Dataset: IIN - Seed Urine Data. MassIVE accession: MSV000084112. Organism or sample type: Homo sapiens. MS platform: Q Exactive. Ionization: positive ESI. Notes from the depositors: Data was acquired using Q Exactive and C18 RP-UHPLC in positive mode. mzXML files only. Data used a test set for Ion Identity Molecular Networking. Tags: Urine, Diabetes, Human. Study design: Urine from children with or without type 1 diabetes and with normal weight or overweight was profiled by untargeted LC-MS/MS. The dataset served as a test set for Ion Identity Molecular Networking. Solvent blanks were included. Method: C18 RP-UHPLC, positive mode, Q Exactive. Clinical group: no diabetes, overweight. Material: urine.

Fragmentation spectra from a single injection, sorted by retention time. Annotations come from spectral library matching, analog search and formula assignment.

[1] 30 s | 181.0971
69.0338 (6, C4H5O+), 95.0491 (5, C6H7O+ (C3H6N2O lost)), 96.0443 (2), 105.0334 (100, C7H5O+ (C2H8N2O lost)), 106.0368 (15), 107.0602 (2), 121.0759 (3), 123.0438 (2), 124.0394 (4), 125.0708 (3), 135.0552 (9, C7H7N2O+ (C2H6O lost)), 135.0912 (3), 136.0757 (7, C8H10NO+ (CH3NO lost)), 162.0912 (2), 163.0865 (4), 164.1065 (2), 165.0544 (2), 181.0969 (47, C9H13N2O2+ precursor)
Assignment: Ion formula C9H13N2O2+; adduct and structure open. Possibly formed in the source. Confidence 0.98.

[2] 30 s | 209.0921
74.0239 (15, C2H4NO2+), 77.0057 (8), 87.0441 (16), 89.0597 (7), 94.0651 (100, C6H8N+ (*c1ccccc1N)), 99.0076 (13, C4H3O3+), 103.0389 (17), 118.0651 (15, C8H8N+ (C2H5NO3 lost)), 120.0443 (23, C7H6NO+ (*C(=O)c1ccccc1N)), 136.0757 (43, C8H10NO+ (*CC(=O)c1ccccc1N)), 146.0600 (68, C9H8NO+ (CH5NO2 lost)), 148.1120 (15), 150.0549 (38, C8H8NO2+ (C2H5NO lost)), 163.0863 (7, C9H11N2O+ (CH2O2 lost)), 164.0704 (10, C9H10NO2+ (CH3NO lost)), 174.0549 (40, C10H8NO2+ (H2O + NH3 lost)), 192.0654 (51, C10H10NO3+ (NH3 lost)), 209.0915 (6, C10H13N2O3+ precursor)
Assignment: [M+H]+ of Kynurenine (C10H12N2O3); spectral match. Nc1ccccc1C(=O)CC(N)C(=O)O. Belongs to Organic oxygen compounds > Organooxygen compounds.

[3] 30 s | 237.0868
61.0400 (11), 94.0651 (48, C6H8N+), 113.0596 (31), 118.0650 (20, C8H8N+), 120.0444 (12, C7H6NO+), 123.0440 (16), 136.0756 (100, C8H10NO+), 141.0546 (22), 146.0599 (90, C9H8NO+ (C2H5NO3 lost)), 150.0549 (34, C8H8NO2+ (C3H5NO2 lost)), 159.0652 (69), 164.0705 (21, C9H10NO2+ (C2H3NO2 lost)), 174.0549 (82, C10H8NO2+ (CH5NO2 lost)), 192.0653 (74, C10H10NO3+ (CH3NO lost)), 192.1013 (17), 202.0498 (31, C11H8NO3+ (H2O + NH3 lost)), 219.0682 (17), 220.0595 (20, C11H10NO4+ (NH3 lost))
Assignment: [M+H]+ of C11H12N2O4. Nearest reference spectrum Formylkynurenine, NC(CC(=O)c1ccccc1NC=O)C(=O)O; the fit is partial, so an isomer is as likely. Class: Organic oxygen compounds / Organooxygen compounds.

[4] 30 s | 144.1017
55.0547 (2), 58.0655 (3), 69.0338 (18, C4H5O+ (C3H9NO lost)), 70.0654 (2), 71.0494 (4), 84.0444 (3), 84.0808 (3), 84.9598 (1), 85.0285 (3), 85.0649 (3), 98.0600 (13, C5H8NO+ (C2H6O lost)), 98.0964 (22, C6H12N+ (CH2O2 lost)), 99.0440 (14, C5H7O2+ (C2H7N lost)), 126.0550 (10), 126.0913 (100, C7H12NO+ (H2O lost)), 127.0388 (3), 127.0947 (5), 144.1019 (40, C7H14NO2+ precursor)
Assignment: Ion formula C7H14NO2+; adduct and structure open. Confidence 1.00.

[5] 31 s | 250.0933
57.0339 (1), 61.0400 (2), 67.0181 (1), 72.0810 (3), 97.0284 (1), 100.1119 (1), 114.0662 (2), 136.0618 (90, C5H6N5+), 137.0457 (100, C5H5N4O+), 144.0653 (1), 147.0251 (3), 186.0215 (1), 189.0470 (2), 189.1024 (1), 232.1185 (1), 232.1537 (2), 250.0931 (13, C10H12N5O3+ precursor)
Assignment: Ion C10H12N5O3+, likely [M+H]+ of C10H11N5O3; structure open. Confidence 0.87.
Candidates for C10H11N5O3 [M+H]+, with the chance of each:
Nc1ncnc2c1ncn2C1OC(CO)C2OC21 (0.11)
Nc1ncnc2c1ncn2C1C=C(O)C(CO)O1 (in silico) (0.07)
Nc1ncnc2c1ncn2C1OC(CO)=CC1O (0.06)
2-(6-aminopurin-9-yl)-5-methylideneoxolane-3,4-diol, C=C1OC(n2cnc3c(N)ncnc32)C(O)C1O (0.03)
none of these (0.73)

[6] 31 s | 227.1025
70.0654 (37, C4H8N+ pyrrolinium (proline/pyrrolidine immonium)), 84.0444 (56, C4H6NO+ (*C1CCC(=O)N1)), 84.0808 (4, C5H10N+), 87.0439 (1), 100.0755 (1), 103.0388 (1), 112.0504 (1), 114.0661 (47), 116.0705 (100, C5H10NO2+), 117.0740 (2), 126.0527 (1), 149.0706 (1), 163.0980 (1), 181.0971 (15, C9H13N2O2+ (CH2O2 lost)), 181.1317 (1), 209.0917 (12, C10H13N2O3+ (H2O lost)), 227.1027 (22, C10H15N2O4+ precursor)
Assignment: [M+H]+, C10H14N2O4, O=C(O)C1CCCN1C(=O)C1CCC(=O)N1, PyroGlu-Pro [level 2]. Compound class: Carboxylic acids and derivatives.

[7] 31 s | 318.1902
60.0812 (19, C3H10N+), 69.0701 (28, C5H9+), 71.0494 (14, C4H7O+), 85.0284 (31, C4H5O2+), 86.0965 (9, C5H12N+), 93.0698 (5, C7H9+), 97.0647 (24, C6H9O+), 100.0757 (10, C5H10NO+), 114.0661 (18), 115.0753 (43, C6H11O2+), 139.0752 (12, C8H11O2+), 143.0339 (27, C6H7O4+), 144.1017 (6, C7H14NO2+), 157.0859 (22, C8H13O3+), 201.1230 (8), 241.1069 (9, C12H17O5+ (C3H11NO lost)), 276.0747 (10), 318.1906 (100, C15H28NO6+ precursor)
Assignment: Lipid: CAR 8:1;O2 (C15H27NO6, [M+H]+). The places of the oxygens and of any double bond are not determined.

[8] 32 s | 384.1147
57.0339 (1, C3H5O+), 70.0654 (1), 85.0284 (1, C4H5O2+), 114.0660 (1), 136.0617 (12, C5H6N5+ protonated adenine), 137.0664 (2), 156.0767 (1), 162.0773 (10, C7H8N5+), 188.0564 (4, C8H6N5O+), 192.0514 (5, C7H6N5O2+), 206.0671 (6, C8H8N5O2+), 234.0620 (9, C9H8N5O3+), 252.0724 (100, C9H10N5O4+ (*n1cnc2c(NC(CC(=O)O)C(=O)O)ncnc21)), 253.0752 (5), 384.1145 (16, C14H18N5O8+ precursor)
Assignment: S-N6-succinyladenosine, C14H17N5O8, [M+H]+, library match (level 2). SMILES O=C(O)CC(Nc1ncnc2c1ncn2C1OC(CO)C(O)C1O)C(=O)O. Belongs to Nucleosides, nucleotides, and analogues > Purine nucleosides.

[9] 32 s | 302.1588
60.0812 (23, C3H10N+), 71.0493 (20, C4H7O+), 85.0284 (100, C4H5O2+), 95.0490 (3), 113.0596 (49, C6H9O2+), 123.0441 (5, C7H7O2+), 127.0388 (5, C6H7O3+), 132.0655 (4), 141.0545 (8, C7H9O3+), 144.1018 (7, C7H14NO2+), 148.0038 (9), 159.0652 (13, C7H11O4+), 188.0680 (3), 197.0807 (33, C10H13O4+), 202.1073 (6, C9H16NO4+), 225.0756 (14, C11H13O5+ (C3H11NO lost)), 243.0859 (20, C11H15O6+ (C3H9N lost)), 302.1593 (95, C14H24NO6+ precursor)
Assignment: [M+H]+ of CAR 7:2;O2, C14H23NO6 (rule-based lipid annotation). The places of the oxygens and of any double bond are not determined.

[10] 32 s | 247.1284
70.0290 (25, C3H4NO+), 72.0810 (26, C4H10N+), 74.0239 (15, C2H4NO2+), 84.0445 (17, C4H6NO+), 86.0965 (100, C5H12N+), 104.0528 (20), 116.0705 (29, C5H10NO2+), 118.0862 (20, C5H12NO2+), 130.0499 (11, C5H8NO3+), 132.1019 (28, C6H14NO2+), 137.0597 (11, C8H9O2+), 155.1179 (18, C8H15N2O+ (C2H4O4 lost)), 162.0220 (9), 183.1128 (34, C9H15N2O2+ (CH2O2 + H2O lost)), 184.0968 (14, C9H14NO3+ (CH5NO2 lost)), 201.1233 (75, C9H17N2O3+ (CH2O2 lost)), 212.0917 (13, C10H14NO4+ (H2O + NH3 lost)), 247.1291 (16, C10H19N2O5+ precursor)
Assignment: Ion C10H19N2O5+, likely [M+H]+ of C10H18N2O5; structure open. Confidence 0.91.
Candidates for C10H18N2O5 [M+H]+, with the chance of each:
beta-Aspartylleucine, CC(C)CC(NC(=O)CC(N)C(=O)O)C(=O)O (0.43)
Asp-Ile, CCC(C)C(NC(=O)C(N)CC(=O)O)C(=O)O (0.03)
none of these (0.54)

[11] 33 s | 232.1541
60.0812 (10, C3H10N+), 85.0284 (100, C4H5O2+), 86.0317 (2), 126.0911 (1), 144.1018 (2), 173.0808 (19, C8H13O4+ (C3H9N lost)), 232.1542 (35, C11H22NO4+ precursor)
Assignment: [M+H]+ of CAR 4:0, C11H21NO4 (rule-based lipid annotation).

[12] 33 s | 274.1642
60.0812 (18, C3H10N+), 71.0494 (27, C4H7O+), 84.0445 (8, C4H6NO+), 84.0809 (7, C5H10N+), 85.0285 (73, C4H5O2+), 85.0648 (11, C5H9O+), 113.0596 (90, C6H9O2+), 114.0662 (43), 129.0659 (5), 130.0498 (7, C5H8NO3+), 130.0862 (5, C6H12NO2+), 131.0702 (11, C6H11O3+), 138.0913 (5, C8H12NO+), 144.1019 (7, C7H14NO2+), 159.0276 (9), 215.0913 (20, C10H15O5+ (C3H9N lost)), 255.1337 (6), 274.1645 (100, C13H24NO5+ precursor)
Assignment: [M+H]+ of CAR 6:1;O, C13H23NO5 (rule-based lipid annotation).

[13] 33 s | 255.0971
81.0336 (16, C5H5O+), 81.0700 (17, C6H9+), 83.0604 (4, C4H7N2+), 84.0444 (76, C4H6NO+), 84.0808 (7), 85.0284 (21, C4H5O2+), 101.0709 (31, C4H9N2O+), 109.0284 (49, C6H5O2+), 109.0647 (42, C7H9O+), 112.0368 (5), 114.0662 (3), 121.0285 (4), 126.0549 (20, C6H8NO2+), 129.0657 (20, C5H9N2O2+), 130.0498 (100, C5H8NO3+), 142.0862 (3), 147.0764 (7, C5H11N2O3+), 238.0708 (4, C11H12NO5+ (NH3 lost))
Assignment: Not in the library, but it fragments like a known compound (CC=CC=CC(=O)NC(CCC(N)=O)C(=O)O) offset by +13.9793 = +O -H2. So [M+H]+ of C11H14N2O5. The formula is firmer than the structure.

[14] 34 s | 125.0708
56.0499 (2, C3H6N+ (C3H3NO lost)), 66.0342 (2, C4H4N+ (C2H5NO lost)), 69.0337 (3, C4H5O+ (C2H4N2 lost)), 80.0496 (8, C5H6N+ (CH3NO lost)), 81.0336 (3, C5H5O+ (CH4N2 lost)), 82.0652 (6, C5H8N+ (HNCO lost)), 83.0604 (2, C4H7N2+ (C2H2O lost)), 84.0445 (3, C4H6NO+ (C2H3N lost)), 84.0808 (5), 95.0128 (3), 96.0444 (4, C5H6NO+ (CH3N lost)), 96.0681 (13), 96.0807 (3), 97.0760 (24, C5H9N2+ (CO lost)), 98.0599 (3, C5H8NO+ (HCN lost)), 107.0603 (3, C6H7N2+ (H2O lost)), 108.0443 (31, C6H6NO+ (NH3 lost)), 125.0709 (100, C6H9N2O+ precursor)
Assignment: Ion formula C6H9N2O+; adduct and structure open. Confidence 1.00.

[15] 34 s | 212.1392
69.0701 (5, C5H9+), 70.0654 (4), 86.0600 (2), 99.0804 (77, C6H11O+), 100.0836 (3), 111.0440 (1), 114.0661 (100, C4H8N3O+ (C6H10O lost)), 115.0697 (2), 124.0869 (1), 138.0549 (5, C7H8NO2+ (C3H10N2 lost)), 170.0797 (10), 180.1130 (7, C9H14N3O+ (CH4O lost)), 185.1032 (27), 194.0806 (1), 194.0934 (1), 212.1393 (8, C10H18N3O2+ precursor)
Assignment: Ion formula C10H18N3O2+; adduct and structure open. Confidence 0.99.

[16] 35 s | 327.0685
61.0401 (8), 69.0702 (7, C5H9+), 70.0654 (5), 85.0285 (8, C4H5O2+), 100.0757 (5), 114.0662 (37), 115.0754 (21, C6H11O2+), 130.0499 (4), 132.0443 (6), 133.0857 (6, C6H13O3+), 150.0549 (20), 151.0367 (100, C6H8NaO3+), 194.0671 (24), 194.1036 (35), 195.1071 (6), 199.0214 (7, C6H8NaO6+), 266.1500 (7), 327.0686 (17, C12H16NaO9+ precursor)
Assignment: Ion C12H16NaO9+, likely [M+Na]+ of C12H16O9; structure open. Class: Organooxygen compounds. Confidence 0.93.
Candidates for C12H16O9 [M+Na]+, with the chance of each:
CC1=C(OC2OC(C(=O)O)C(O)C(O)C2O)C(=O)C(C)O1 (in silico) (0.11)
none of these (0.89)

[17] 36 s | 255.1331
81.0336 (14, C5H5O+), 81.0700 (18, C6H9+), 83.0605 (5, C4H7N2+), 84.0445 (75, C4H6NO+), 84.0809 (8, C5H10N+), 85.0285 (18, C4H5O2+), 101.0710 (33, C4H9N2O+), 109.0284 (47, C6H5O2+), 109.0648 (38, C7H9O+), 112.0383 (4), 126.0549 (18, C6H8NO2+), 129.0658 (18, C5H9N2O2+), 130.0499 (100, C5H8NO3+), 147.0763 (6, C5H11N2O3+), 148.1120 (17, C10H14N+), 174.0219 (10), 175.1230 (14, C11H15N2+ (CH4O4 lost)), 255.1336 (20, C12H19N2O4+ precursor)
Assignment: Ion formula C12H19N2O4+; adduct and structure open. Class: Carboxylic acids and derivatives. Confidence 1.00.

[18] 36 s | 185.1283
98.0599 (8, C5H8NO+ (C4H9NO lost)), 100.0755 (7, C5H10NO+ (C4H7NO lost)), 125.0233 (2), 125.1073 (24, C7H13N2+ (C2H4O2 lost)), 126.0912 (100, C7H12NO+ (C2H5NO lost)), 127.0946 (4), 143.1178 (13, C7H15N2O+ (C2H2O lost)), 167.1178 (1), 185.1282 (16, C9H17N2O2+ precursor)
Assignment: Ion formula C9H17N2O2+; adduct and structure open. Class: Pyrrolidines. Confidence 1.00.

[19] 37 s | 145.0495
55.0547 (45, C4H7+ (C2H2O4 lost)), 57.0339 (10, C3H5O+ (C3H4O3 lost)), 69.0338 (6, C4H5O+ (C2H4O3 lost)), 71.0494 (29, C4H7O+ (C2H2O3 lost)), 81.0336 (9, C5H5O+ (CH2O2 + H2O lost)), 83.0856 (12), 85.0285 (14, C4H5O2+ (C2H4O2 lost)), 85.0648 (20), 86.0601 (43), 98.0600 (16), 98.0964 (35), 99.0440 (100, C5H7O2+ (CH2O2 lost)), 100.0756 (9), 104.0705 (27), 126.0913 (18), 127.0389 (24, C6H7O3+ (H2O lost)), 127.0753 (7), 145.0496 (16, C6H9O4+ precursor)
Assignment: Ion formula C6H9O4+; adduct and structure open. Confidence 1.00.

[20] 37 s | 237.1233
61.0400 (6), 82.0652 (6, C5H8N+), 84.0809 (18, C5H10N+), 94.0651 (12, C6H8N+), 108.0443 (5, C6H6NO+), 120.0807 (12, C8H10N+), 137.0596 (12, C8H9O2+), 146.0963 (20, C10H12N+ (C2H5NO3 lost)), 148.1120 (100, C10H14N+ (C2H3NO3 lost)), 149.1156 (5), 158.0964 (19, C11H12N+ (CH5NO3 lost)), 163.1231 (4, C10H15N2+ (C2H2O3 lost)), 175.1230 (93, C11H15N2+ (CH2O3 lost)), 176.1070 (7, C11H14NO+ (CH3NO2 lost)), 176.1266 (6), 192.1017 (38, C11H14NO2+ (CH3NO lost)), 219.1129 (6, C12H15N2O2+ (H2O lost)), 237.1228 (7, C12H17N2O3+ precursor)
Assignment: Ion formula C12H17N2O3+; adduct and structure open. Confidence 1.00.
Candidates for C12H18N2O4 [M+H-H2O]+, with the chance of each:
pyrraline, NC(CCCCn1c(C=O)ccc1CO)C(=O)O (0.25)
none of these (0.75)

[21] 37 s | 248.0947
70.0290 (13), 74.0238 (7), 79.0543 (18, C6H7+), 83.0492 (22, C5H7O+), 86.0964 (47), 95.0491 (10, C6H7O+), 107.0490 (100, C7H7O+), 109.0283 (12, C6H5O2+), 111.0439 (7, C6H7O2+), 125.0596 (16, C7H9O2+), 132.1018 (20), 135.0439 (53, C8H7O2+), 143.0160 (8, C6H7O2S+), 153.0545 (32, C8H9O3+ (C2H9NOS lost)), 171.0651 (69, C8H11O4+ (C2H7NS lost)), 201.1232 (30), 231.0685 (97, C10H15O4S+ (NH3 lost)), 248.0944 (8, C10H18NO4S+ precursor)
Assignment: Ion formula C10H18NO4S+; adduct and structure open. Confidence 0.97.

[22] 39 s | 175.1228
61.0400 (5), 81.0336 (5), 84.0808 (17, C5H10N+ (C6H5N lost)), 86.0601 (5), 86.0964 (7, C5H12N+ (C6H3N lost)), 87.0440 (7), 88.0216 (6), 89.9636 (11), 94.0651 (8, C6H8N+ (C5H7N lost)), 114.0550 (6), 130.0651 (15, C9H8N+ (C2H7N lost)), 130.0862 (15), 134.0271 (6), 148.1120 (43, C10H14N+ (HCN lost)), 156.0112 (6), 156.1018 (5), 158.0963 (13, C11H12N+ (NH3 lost)), 175.1230 (100, C11H15N2+ precursor)
Assignment: Ion formula C11H15N2+; adduct and structure open. Possibly formed in the source. Confidence 1.00.

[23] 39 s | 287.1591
81.0700 (14, C6H9+), 84.0445 (37, C4H6NO+), 85.0284 (25, C4H5O2+), 95.0855 (22, C7H11+), 99.0804 (27, C6H11O+), 101.0710 (18, C4H9N2O+), 104.0705 (21, C4H10NO2+), 123.0440 (34, C7H7O2+), 123.0802 (26, C8H11O+), 126.0912 (20, C7H12NO+), 129.0657 (21, C5H9N2O2+), 130.0498 (100, C5H8NO3+), 146.0923 (15), 147.0763 (34, C5H11N2O3+), 155.0448 (12, C6H7N2O3+), 168.1019 (21, C9H14NO2+), 185.1284 (34, C9H17N2O2+), 256.1290 (16)
Assignment: Ion C13H23N2O5+, likely [M+H]+ of C13H22N2O5; structure open. Class: Carboxylic acids and derivatives. Confidence 0.98.

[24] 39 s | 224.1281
81.0700 (5, C6H9+), 95.0855 (6, C7H11+), 99.0440 (5, C5H7O2+), 103.0540 (3), 105.0699 (10, C8H9+), 114.0662 (10), 118.0650 (4), 120.0807 (32, C8H10N+), 121.0841 (3), 123.0803 (9, C8H11O+), 141.0911 (4), 160.1121 (89, C11H14N+ (CH2O2 + H2O lost)), 161.1164 (3), 178.0972 (7), 178.1226 (100, C11H16NO+ (CH2O2 lost)), 179.1270 (4), 206.1175 (13, C12H16NO2+ (H2O lost)), 224.1275 (31, C12H18NO3+ precursor)
Assignment: Ion formula C12H18NO3+; adduct and structure open. Class: Carboxylic acids and derivatives. Confidence 1.00.

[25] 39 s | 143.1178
55.0547 (1), 69.0337 (3), 70.0653 (2), 72.0810 (3), 84.0444 (4), 84.0808 (3), 96.0807 (3), 97.0649 (1), 98.0599 (26, C5H8NO+ (C2H7N lost)), 98.0963 (25, C6H12N+ (CH3NO lost)), 100.0756 (2), 102.0548 (1), 125.0233 (2), 126.0554 (2), 126.0912 (100, C7H12NO+ (NH3 lost)), 127.0946 (4), 143.1177 (10, C7H15N2O+ precursor)
Assignment: Ion formula C7H15N2O+; adduct and structure open. Confidence 0.98.

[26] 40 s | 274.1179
72.0810 (2), 83.0604 (2, C4H7N2+ (*Cc1cnc[nH]1)), 84.0808 (2), 85.0285 (7), 91.0542 (9, C7H7+ benzyl/tropylium), 95.0603 (3, C5H7N2+), 110.0712 (100, C5H8N3+ histidine immonium), 111.0744 (3), 113.0596 (9), 128.1069 (2), 130.0498 (3), 147.0761 (2), 156.0768 (49, C6H10N3O2+ (*NC(Cc1cnc[nH]1)C(=O)O)), 185.1283 (2), 215.0910 (2), 228.1131 (19, C13H14N3O+ (CH2O2 lost)), 256.1078 (3, C14H14N3O2+ (H2O lost)), 274.1176 (18, C14H16N3O3+ precursor)
Assignment: [M+H]+ of C14H15N3O3; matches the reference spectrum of O=C(Cc1ccccc1)NC(Cc1cnc[nH]1)C(=O)O.

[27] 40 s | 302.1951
57.0339 (4, C3H5O+), 60.0812 (18, C3H10N+), 71.0494 (7, C4H7O+), 81.0700 (9, C6H9+), 85.0284 (100, C4H5O2+), 95.0854 (18, C7H11+), 103.0388 (10, C4H7O3+), 113.0596 (18, C6H9O2+), 123.0803 (18, C8H11O+), 141.0545 (4), 141.0908 (8, C8H13O2+), 144.1018 (4, C7H14NO2+), 159.0651 (4, C7H11O4+), 197.0806 (12), 225.0759 (6), 225.1113 (4), 243.0860 (7), 302.1958 (44, C15H28NO5+ precursor)
Assignment: Fragments are those of a acylcarnitine. Mass fits CAR 8:1;O, C15H27NO5, as [M+H]+. Only the carbons, unsaturation and extra oxygens of the chain are known.

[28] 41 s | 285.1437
84.0444 (63, C4H6NO+), 93.0698 (33, C7H9+), 97.0647 (71, C6H9O+), 100.0756 (50, C5H10NO+), 101.0709 (23, C4H9N2O+), 102.0549 (19, C4H8NO2+), 111.0804 (83, C7H11O+), 114.0661 (27), 114.0913 (27, C6H12NO+), 123.0439 (49, C7H7O2+), 129.0657 (48, C5H9N2O2+), 130.0498 (100, C5H8NO3+), 139.0753 (45, C8H11O2+), 147.0763 (32, C5H11N2O3+), 156.1019 (78, C8H14NO2+), 169.1334 (43, C9H17N2O+), 240.1221 (29, C12H18NO4+ (CH3NO lost)), 285.1479 (16)
Assignment: Best ion formula, uncertain: C13H21N2O5+. Confidence 0.56.

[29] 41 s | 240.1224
70.0654 (13, C4H8N+), 89.0596 (12, C4H9O2+), 91.0542 (29, C7H7+), 99.0440 (100, C5H7O2+), 105.0334 (16, C7H5O+), 109.0647 (24, C7H9O+), 114.0661 (12), 119.0493 (11, C8H7O+), 123.0439 (53, C7H7O2+), 147.0439 (11, C9H7O2+ (C3H11NO2 lost)), 159.0806 (16, C11H11O+ (CH7NO3 lost)), 165.0545 (30, C9H9O3+ (C3H9NO lost)), 173.0631 (18), 177.0906 (10, C11H13O2+ (CH5NO2 lost)), 194.0928 (9), 194.1175 (41, C11H16NO2+ (CH2O2 lost)), 205.1069 (20), 223.0951 (38)
Assignment: Ion formula C12H18NO4+; adduct and structure open. Confidence 1.00.
